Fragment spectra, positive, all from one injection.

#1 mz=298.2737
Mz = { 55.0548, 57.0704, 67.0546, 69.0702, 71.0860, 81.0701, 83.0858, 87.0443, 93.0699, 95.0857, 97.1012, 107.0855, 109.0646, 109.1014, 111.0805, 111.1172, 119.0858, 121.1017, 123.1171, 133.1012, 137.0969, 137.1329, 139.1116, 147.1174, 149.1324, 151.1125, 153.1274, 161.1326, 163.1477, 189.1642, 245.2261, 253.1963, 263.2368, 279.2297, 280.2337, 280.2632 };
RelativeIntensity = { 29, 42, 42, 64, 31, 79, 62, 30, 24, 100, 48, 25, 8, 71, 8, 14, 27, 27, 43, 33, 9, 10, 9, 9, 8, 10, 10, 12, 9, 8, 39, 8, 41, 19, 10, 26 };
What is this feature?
The ion is C18H36NO2+. Estimated probability 1.00. It comes off at 4.6 min.
Assigned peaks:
280.2632 C18H34NO+ (loss of H2O)
263.2368 C18H31O+ (loss of H2O + NH3)
245.2261 C18H29+ (loss of 2 H2O + NH3)
163.1477 C12H19+
161.1326 C12H17+
153.1274 C10H17O+
151.1125 C10H15O+
149.1324 C11H17+
147.1174 C11H15+
139.1116 C9H15O+
137.1329 C10H17+
137.0969 C9H13O+
133.1012 C10H13+
123.1171 C9H15+
121.1017 C9H13+
119.0858 C9H11+
111.1172 C8H15+
111.0805 C7H11O+
109.1014 C8H13+
109.0646 C7H9O+
107.0855 C8H11+
97.1012 C7H13+
95.0857 C7H11+
93.0699 C7H9+
87.0443 C4H7O2+
83.0858 C6H11+
81.0701 C6H9+
71.0860 C5H11+
69.0702 C5H9+
67.0546 C5H7+
57.0704 C4H9+
55.0548 C4H7+

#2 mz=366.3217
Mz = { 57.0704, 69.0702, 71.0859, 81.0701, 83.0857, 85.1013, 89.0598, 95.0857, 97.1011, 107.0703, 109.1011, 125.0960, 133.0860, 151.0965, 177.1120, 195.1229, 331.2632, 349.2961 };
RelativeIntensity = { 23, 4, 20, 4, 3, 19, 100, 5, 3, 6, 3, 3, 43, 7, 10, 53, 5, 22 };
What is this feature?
C19H44NO5+; most likely C19H40O5 as [M+NH4]+. No structure assigned. Estimated probability 0.99. It comes off at 4.7 min.
Assigned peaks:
349.2961 C19H41O5+ (loss of NH3)
195.1229 C8H19O5+
151.0965 C6H15O4+
107.0703 C4H11O3+
95.0857 C7H11+
85.1013 C6H13+
71.0859 C5H11+
57.0704 C4H9+
Ranked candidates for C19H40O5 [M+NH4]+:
2-[2-[2-(2-undecoxyethoxy)ethoxy]ethoxy]ethanol, CCCCCCCCCCCOCCOCCOCCOCCO: 0.50
2-[2-[2-[2-(9-methyldecoxy)ethoxy]ethoxy]ethoxy]ethanol, CC(C)CCCCCCCCOCCOCCOCCOCCO: 0.04
none of these: 0.46

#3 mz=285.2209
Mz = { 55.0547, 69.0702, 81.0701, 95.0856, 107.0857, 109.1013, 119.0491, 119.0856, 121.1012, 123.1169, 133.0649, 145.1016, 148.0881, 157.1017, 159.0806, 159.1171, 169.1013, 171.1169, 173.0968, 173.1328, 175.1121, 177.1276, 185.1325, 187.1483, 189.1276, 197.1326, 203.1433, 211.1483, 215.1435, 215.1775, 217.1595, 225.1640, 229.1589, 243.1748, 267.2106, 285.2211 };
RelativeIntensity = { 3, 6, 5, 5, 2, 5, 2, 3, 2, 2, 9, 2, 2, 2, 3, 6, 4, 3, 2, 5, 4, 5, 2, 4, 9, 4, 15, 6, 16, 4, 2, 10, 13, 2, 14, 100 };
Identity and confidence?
The ion is C20H29O+. Estimated probability 1.00. It comes off at 4.7 min.
Assigned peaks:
285.2211 precursor
267.2106 C20H27+ (loss of H2O)
243.1748 C17H23O+ (loss of C3H6)
229.1589 C16H21O+ (loss of C4H8)
225.1640 C17H21+ (loss of C3H8O)
217.1595 C15H21O+ (loss of C5H8)
215.1435 C15H19O+ (loss of C5H10)
211.1483 C16H19+ (loss of C4H10O)
203.1433 C14H19O+ (loss of C6H10)
197.1326 C15H17+ (loss of C5H12O)
189.1276 C13H17O+ (loss of C7H12)
187.1483 C14H19+ (loss of C6H10O)
185.1325 C14H17+
177.1276 C12H17O+
175.1121 C12H15O+
173.1328 C13H17+
173.0968 C12H13O+
171.1169 C13H15+
169.1013 C13H13+
159.1171 C12H15+
159.0806 C11H11O+
157.1017 C12H13+
148.0881 C10H12O+•
145.1016 C11H13+
133.0649 C9H9O+
123.1169 C9H15+
121.1012 C9H13+
119.0856 C9H11+
119.0491 C8H7O+
109.1013 C8H13+
107.0857 C8H11+
95.0856 C7H11+
81.0701 C6H9+
69.0702 C5H9+
55.0547 C4H7+

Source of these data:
Source given for the study: environmental samples
Acquired on: Q Exactive
Preparation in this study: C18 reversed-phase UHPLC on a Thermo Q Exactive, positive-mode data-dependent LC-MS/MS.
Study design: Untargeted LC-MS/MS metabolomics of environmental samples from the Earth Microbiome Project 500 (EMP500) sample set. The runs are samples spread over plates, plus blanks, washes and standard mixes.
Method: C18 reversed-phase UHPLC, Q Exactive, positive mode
Title: EMP 500 Metabolomics
Repository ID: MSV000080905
